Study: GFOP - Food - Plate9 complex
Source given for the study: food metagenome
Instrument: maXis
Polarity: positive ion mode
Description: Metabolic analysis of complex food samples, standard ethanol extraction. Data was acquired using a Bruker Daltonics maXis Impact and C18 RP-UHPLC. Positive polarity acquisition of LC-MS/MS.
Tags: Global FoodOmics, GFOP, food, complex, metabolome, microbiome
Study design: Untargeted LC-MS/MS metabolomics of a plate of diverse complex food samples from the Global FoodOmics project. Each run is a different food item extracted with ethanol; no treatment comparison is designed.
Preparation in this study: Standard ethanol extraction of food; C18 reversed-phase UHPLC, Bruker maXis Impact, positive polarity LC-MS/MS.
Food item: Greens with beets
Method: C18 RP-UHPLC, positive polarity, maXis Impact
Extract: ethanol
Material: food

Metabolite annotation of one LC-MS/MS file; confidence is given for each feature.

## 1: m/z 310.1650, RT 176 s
strong (>30%): 251.0914 [C13H15O5+ (piece *CCOC(=O)C=Cc1cc(OC)c(O)c(OC)c1)]
medium (5-30%): 109.1010 147.0459 175.0385 207.0652 [C11H11O4+ (piece *C(=O)C=Cc1cc(OC)c(O)c(OC)c1)] 252.0944
weak (<5%): 119.0492 [C8H7O+ loss of C8H17NO4] 135.1170 157.0414 164.0464 176.0404 179.0712 [C10H11O3+ (piece *C=Cc1cc(OC)c(O)c(OC)c1)] 193.1566 208.0706 236.0704
Call: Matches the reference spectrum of Sinapine. Formula C16H24NO5, ion [M]+, structure COc1cc(C=CC(=O)OCC[N+](C)(C)C)cc(OC)c1O. Isomers are not excluded. Class: Cinnamic acids and derivatives.

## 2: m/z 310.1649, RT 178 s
strong (>30%): 251.0921 [C13H15O5+ (piece *CCOC(=O)C=Cc1cc(OC)c(O)c(OC)c1)]
medium (5-30%): 147.0449 [C9H7O2+ coumaroyl acylium] 175.0394 207.0649 252.0952
weak (<5%): 109.1001 119.0500 [C8H7O+ loss of C8H17NO4] 125.0959 176.0418 179.0702 [C10H11O3+ (piece *C=Cc1cc(OC)c(O)c(OC)c1)] 193.1627 208.0706 236.0682 253.0970
Call: Putatively Sinapine (C16H24NO5, [M]+): COc1cc(C=CC(=O)OCC[N+](C)(C)C)cc(OC)c1O Regioisomers cannot be ruled out by MS2. Compound class: Cinnamic acids and derivatives.

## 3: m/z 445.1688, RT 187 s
strong (>30%): 445.1689 [precursor]
medium (5-30%): 145.0285 [C9H5O2+] 177.0551 [C10H9O3+] 181.0486 [C7H10NaO4+] 283.0976 301.1245 383.1694 [C17H28NaO8+ loss of CH2O3] 384.1756 385.1510 [C18H25O9+ loss of H5NaO2]
weak (<5%): 201.1251 [C12H18NaO+] 343.1335 427.1585 [C18H28NaO10+ loss of H2O]
Call: Likely formula C18H30O11 ([M+Na]+, ion C18H30NaO11+). Confidence 0.93.

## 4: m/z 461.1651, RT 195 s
strong (>30%): 177.0548 [C10H9O3+]
medium (5-30%): 145.0289 [C9H5O2+] 178.0582 321.0970
weak (<5%): 146.0324 339.1059
Call: Likely formula C20H28O12 ([M+H]+, ion C20H29O12+). Confidence 0.99.
Possible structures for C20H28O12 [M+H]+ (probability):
- COc1cc(C=CC(=O)OCC2OC(OCC(O)C(O)CO)C(O)C(O)C2O)ccc1O (in silico), p=0.23
- other, p=0.77

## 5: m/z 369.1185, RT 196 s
strong (>30%): 147.0439 [C9H7O2+] 175.0392 [C10H7O3+ loss of C7H14O6] 207.0657 [C11H11O4+ loss of C6H10O5]
medium (5-30%): 119.0487 [C8H7O+] 148.0484 176.0441 177.0554 [C10H9O3+ loss of C7H12O6] 208.0684
weak (<5%): 81.0357 91.0548 132.0229 136.0755 145.0289 157.0406 179.0689 192.0400 309.0976 351.1082
Call: Ion formula C17H21O9+; adduct and structure open. Class: Cinnamic acids and derivatives. Confidence 1.00.

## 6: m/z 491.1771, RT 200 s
strong (>30%): 175.0390 [C10H7O3+] 207.0656 [C11H11O4+]
medium (5-30%): 147.0446 [C9H7O2+] 208.0688 351.1076
weak (<5%): 119.0494 176.0420 369.1158
Call: Likely formula C21H30O13 ([M+H]+, ion C21H31O13+). Confidence 0.99.
Possible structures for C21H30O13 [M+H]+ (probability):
- COc1cc(C=CC(=O)OCC2OC(OCC(O)C(O)CO)C(O)C(O)C2O)cc(OC)c1O (in silico), p=0.20
- other, p=0.80

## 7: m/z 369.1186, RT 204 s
strong (>30%): 147.0443 [C9H7O2+] 175.0390 [C10H7O3+ loss of C7H14O6] 207.0656 [C11H11O4+ loss of C6H10O5]
medium (5-30%): 119.0490 [C8H7O+] 157.0436 176.0414 177.0496 208.0694
weak (<5%): 91.0546 105.0711 109.0287 120.0541 127.0401 148.0560 179.0683
Call: Ion formula C17H21O9+; adduct and structure open. Class: Cinnamic acids and derivatives. Confidence 1.00.

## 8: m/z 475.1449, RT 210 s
strong (>30%): 175.0393 [C10H7O3+] 207.0654 [C11H11O4+]
medium (5-30%): 147.0447 [C9H7O2+] 208.0687
weak (<5%): 119.0498 [C8H7O+] 141.0187 176.0428 177.0541
Call: Ion formula C20H27O13+; adduct and structure open. Class: Organooxygen compounds. Confidence 0.98.

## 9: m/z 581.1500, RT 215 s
strong (>30%): 207.0652 [C11H11O4+] 329.0656 [C17H13O7+] 413.0867 [C21H17O9+ loss of C5H12O6] 431.0964 449.1078 [C21H21O11+ loss of C5H8O4] 581.1501 [precursor]
medium (5-30%): 164.0707 175.0396 [C10H7O3+] 208.0691 210.0751 287.0582 299.0525 330.0684 353.0660 [C19H13O7+] 359.0777 [C18H15O8+] 383.0769 [C20H15O8+ loss of C6H14O7] 395.0739 414.0932 432.1005 450.1095 451.1112 461.1098 [C22H21O11+ loss of C4H8O4]
Call: Ion formula C26H29O15+; adduct and structure open. Class: Flavonoids. Confidence 1.00.

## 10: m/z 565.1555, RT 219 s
strong (>30%): 313.0716 [C17H13O6+] 397.0923 [C21H17O8+ loss of C5H12O6] 415.1030 [C21H19O9+ loss of C5H10O5] 433.1128 [C21H21O10+ loss of C5H8O4]
medium (5-30%): 207.0655 [C11H11O4+] 271.0602 [C15H11O5+] 272.0622 283.0595 295.0594 314.0749 337.0725 [C19H13O6+] 343.0834 [C18H15O7+] 367.0840 [C20H15O7+ loss of C6H14O7] 379.0822 398.0951 416.1067 434.1161 445.1139 [C22H21O10+ loss of C4H8O4] 565.1553 [precursor]
weak (<5%): 177.0552 [C10H9O3+] 284.0656 338.0793
Call: Ion formula C26H29O14+; adduct and structure open. Class: Flavonoids. Confidence 1.00.

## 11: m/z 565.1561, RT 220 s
strong (>30%): 313.0711 [C17H13O6+] 415.1023 [C21H19O9+ loss of C5H10O5] 433.1130 [C21H21O10+ loss of C5H8O4] 565.1552 [precursor]
medium (5-30%): 283.0589 314.0747 337.0693 343.0812 [C18H15O7+] 367.0820 [C20H15O7+ loss of C6H14O7] 379.0806 397.0927 [C21H17O8+ loss of C5H12O6] 398.0970 416.1053 434.1159
weak (<5%): 271.0590 284.0632 295.0601 351.0865 355.0817 417.1094 435.1206 445.1134 [C22H21O10+ loss of C4H8O4]
Call: Ion formula C26H29O14+; adduct and structure open. Class: Flavonoids. Confidence 1.00.

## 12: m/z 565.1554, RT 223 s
strong (>30%): 313.0709 [C17H13O6+] 397.0920 [C21H17O8+ loss of C5H12O6] 415.1027 [C21H19O9+ loss of C5H10O5] 433.1131 [C21H21O10+ loss of C5H8O4] 565.1552 [precursor]
medium (5-30%): 283.0602 [C16H11O5+] 314.0742 337.0709 [C19H13O6+] 343.0813 [C18H15O7+] 367.0816 [C20H15O7+ loss of C6H14O7] 379.0817 398.0954 416.1061 434.1169 445.1131 [C22H21O10+ loss of C4H8O4]
weak (<5%): 271.0604 284.0647 295.0602 [C17H11O5+] 338.0741 351.0865 355.0814 435.1194
Call: Ion formula C26H29O14+; adduct and structure open. Class: Flavonoids. Confidence 1.00.

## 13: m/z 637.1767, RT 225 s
strong (>30%): 355.0812 [C19H15O7+] 475.1235 [C23H23O11+ loss of C6H10O5]
medium (5-30%): 313.0700 356.0839 397.0935 [C21H17O8+] 415.1028 [C21H19O9+] 457.1133 [C23H21O10+ loss of C6H12O6] 476.1263
weak (<5%): 283.0598 295.0606 337.0707 367.0828 379.0820 398.0951 416.1055 458.1172 477.1280
Call: Likely formula C29H32O16 ([M+H]+, ion C29H33O16+). Class: Flavonoids. Confidence 0.99.

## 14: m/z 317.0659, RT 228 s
strong (>30%): 149.0605 [C9H9O2+ loss of C7H4O5] 302.0427 [C15H10O7+•] 317.0654 [precursor]
medium (5-30%): 105.0344 [C7H5O+] 153.0192 [C7H5O4+ loss of C9H8O3] 229.0487 246.0496 257.0444 [C14H9O5+ loss of C2H4O2] 273.0378 274.0452 285.0392 [C15H9O6+ loss of CH4O] 303.0438
weak (<5%): 91.0561 121.0257 126.0335 150.0636 218.0568 228.0433 245.0453 [C13H9O5+ loss of C3H4O2] 260.0279 275.0481 286.0420
Call: Ion formula C16H13O7+; adduct and structure open. Class: Flavonoids. Confidence 1.00.

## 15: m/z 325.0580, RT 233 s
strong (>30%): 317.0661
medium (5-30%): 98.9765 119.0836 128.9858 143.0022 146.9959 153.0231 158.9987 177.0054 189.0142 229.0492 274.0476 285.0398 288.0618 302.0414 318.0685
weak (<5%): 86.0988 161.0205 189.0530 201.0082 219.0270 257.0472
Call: Not annotated.

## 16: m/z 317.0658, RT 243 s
strong (>30%): 149.0598 [C9H9O2+ loss of C7H4O5] 302.0421 [C15H10O7+•] 317.0667 [precursor]
medium (5-30%): 105.0350 153.0182 [C7H5O4+ loss of C9H8O3] 181.0140 [C8H5O5+ loss of C8H8O2] 218.0569 229.0492 246.0523 [C13H10O5+•] 257.0438 274.0457 285.0374 303.0470
weak (<5%): 150.0631 217.0491 228.0433 231.0311 241.0987 245.0398 273.0408 [C14H9O6+ loss of C2H4O] 275.0478 284.0320
Call: Ion formula C16H13O7+; adduct and structure open. Class: Flavonoids. Confidence 1.00.

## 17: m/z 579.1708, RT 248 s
strong (>30%): 327.0866 [C18H15O6+] 411.1076 [C22H19O8+ loss of C5H12O6] 429.1182 [C22H21O9+ loss of C5H10O5] 447.1289 [C22H23O10+ loss of C5H8O4]
medium (5-30%): 297.0755 [C17H13O5+] 328.0901 351.0874 [C20H15O6+] 357.0970 [C19H17O7+] 381.0981 [C21H17O7+ loss of C6H14O7] 393.0975 412.1113 430.1216 448.1324 459.1287 [C23H23O10+ loss of C4H8O4] 579.1709 [precursor]
weak (<5%): 285.0758 298.0803 309.0767 [C18H13O5+] 352.0900 365.1027 369.0977 449.1338
Call: Likely formula C27H30O14 ([M+H]+, ion C27H31O14+). Confidence 0.97.

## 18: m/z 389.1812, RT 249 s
strong (>30%): 99.0441 [C5H7O2+] 103.0397 [C4H7O3+] 127.0391 [C6H7O3+]
medium (5-30%): 81.0343 [C5H5O+] 85.0296 [C4H5O2+] 109.0286 [C6H5O2+] 139.0770 145.0504 [C6H9O4+] 187.0602 [C8H11O5+]
weak (<5%): 69.0359 97.0300 110.0326 111.0812 128.0422 141.0905 151.0760 204.0660 209.1160
Call: Ion formula C18H29O9+; adduct and structure open. Confidence 0.98.

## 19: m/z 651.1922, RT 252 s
strong (>30%): 369.0970 [C20H17O7+] 489.1391 [C24H25O11+ loss of C6H10O5]
medium (5-30%): 271.0599 [C15H11O5+] 327.0855 370.0998 411.1077 [C22H19O8+] 429.1188 [C22H21O9+] 471.1293 [C24H23O10+ loss of C6H12O6] 490.1429
weak (<5%): 297.0762 309.0753 328.0883 337.1064 351.0874 381.0961 393.0960 412.1107 430.1220 472.1302 491.1460 649.2715
Call: Likely formula C30H34O16 ([M+H]+, ion C30H35O16+). Class: Flavonoids. Confidence 0.98.

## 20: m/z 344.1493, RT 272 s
strong (>30%): 145.0288 [C9H5O2+ loss of C10H17NO3] 177.0547 [C10H9O3+ loss of C9H13NO2]
medium (5-30%): 91.0550 105.0345 117.0340 [C8H5O+] 119.0501 [C8H7O+] 146.0308 149.0595 [C9H9O2+ loss of C10H13NO3] 151.0753 [C9H11O2+ loss of C10H11NO3] 178.0577
weak (<5%): 89.0405 118.0353 163.0378 163.0755
Call: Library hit: n-feruloyl-3-methoxytyramine; C19H21NO5; [M+H]+; COc1cc(C=CC(O)=NCCc2ccc(O)c(OC)c2)ccc1O. Isomers are not excluded. Belongs to Cinnamic acids and derivatives.

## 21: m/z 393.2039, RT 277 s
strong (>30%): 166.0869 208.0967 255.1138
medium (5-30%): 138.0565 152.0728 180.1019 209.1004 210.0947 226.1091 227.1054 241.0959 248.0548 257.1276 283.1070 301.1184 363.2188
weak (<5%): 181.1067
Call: No confident match or formula.

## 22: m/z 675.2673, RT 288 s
strong (>30%): 472.1516 [C26H22N3O6+] 473.1548 504.1776 [C27H26N3O7+ loss of C8H13NO3] 657.2545
medium (5-30%): 138.0920 [C8H12NO+] 166.0861 [C9H12NO2+] 428.1612 [C25H22N3O4+] 442.1749 [C23H26N2O7+•] 454.1407 [C26H20N3O5+] 460.1831 [C18H28N4O10+•] 474.1640 [C23H26N2O9+•] 486.1650 [C24H26N2O9+•] 487.1723 [C24H27N2O9+ loss of C11H12N2O] 488.1809 [C24H28N2O9+•] 492.1762 505.1810 607.2173 [C31H33N3O10+•] 625.2294 [C34H33N4O8+ loss of CH6O2] 639.2424 640.2469 643.2432 [C34H35N4O9+ loss of CH4O] 658.2594
Call: Likely formula C35H38N4O10 ([M+H]+, ion C35H39N4O10+). Class: Tetrapyrroles and derivatives. Confidence 0.95.

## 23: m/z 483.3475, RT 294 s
strong (>30%): 173.1331 [C13H17+] 187.1493 [C14H19+] 191.1792 [C14H23+] 233.1525 247.1702 [C16H23O2+]
medium (5-30%): 109.1017 [C8H13+] 121.1017 [C9H13+] 133.1049 135.1159 147.1158 149.1366 161.1320 174.1367 188.1534 189.1643 [C14H21+] 192.1829 203.1809 [C15H23+] 205.1957 [C15H25+] 245.1528 248.1749 437.3423 [C30H45O2+ loss of CH2O2] 483.3476 [precursor]
Call: Ion formula C31H47O4+; adduct and structure open. Class: Prenol lipids. Confidence 1.00.

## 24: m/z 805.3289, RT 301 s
strong (>30%): 458.1715 [C26H24N3O5+] 611.2496 612.2540 773.3053 [C40H45N4O12+ loss of CH4O]
medium (5-30%): 166.0860 [C9H12NO2+] 204.0664 [C11H10NO3+] 269.1309 287.1395 [C16H19N2O3+] 325.1196 [C18H17N2O4+] 357.1438 [C16H23NO8+•] 446.1712 [C25H24N3O5+] 459.1716 487.1705 490.1960 491.2004 569.2425 593.2389 613.2502 643.2761 644.2803 774.3059 805.3296 [precursor]
Call: C41H48N4O13, [M+H]+: Ep-PxB-5 or an isomer (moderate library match). C=CC1=C(C)C(=Cc2[nH]c(C3c4[nH]c(Cc5[nH]c(C=O)c(C)c5CCOC5OC(CO)C(O)C(O)C5O)c(C)c4C(=O)C3C(=O)OC)c(CCC(=O)O)c2C)NC1=O

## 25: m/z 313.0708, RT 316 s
strong (>30%): 180.0055 198.0161 [C8H6O6+•] 313.0707 [precursor]
medium (5-30%): 105.0350 149.0596 [C9H9O2+ loss of C8H4O4] 181.0077 195.0286 [C9H7O5+ loss of C8H6O] 280.0369 298.0470 [C16H10O6+•]
weak (<5%): 152.0062 199.0224 281.0412 295.0602
Call: Likely formula C17H12O6 ([M+H]+, ion C17H13O6+). Confidence 1.00.
Possible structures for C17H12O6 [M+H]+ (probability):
- Betavulgarin, COc1c2c(cc3occ(-c4ccccc4O)c(=O)c13)OCO2, p=0.49
- other, p=0.51
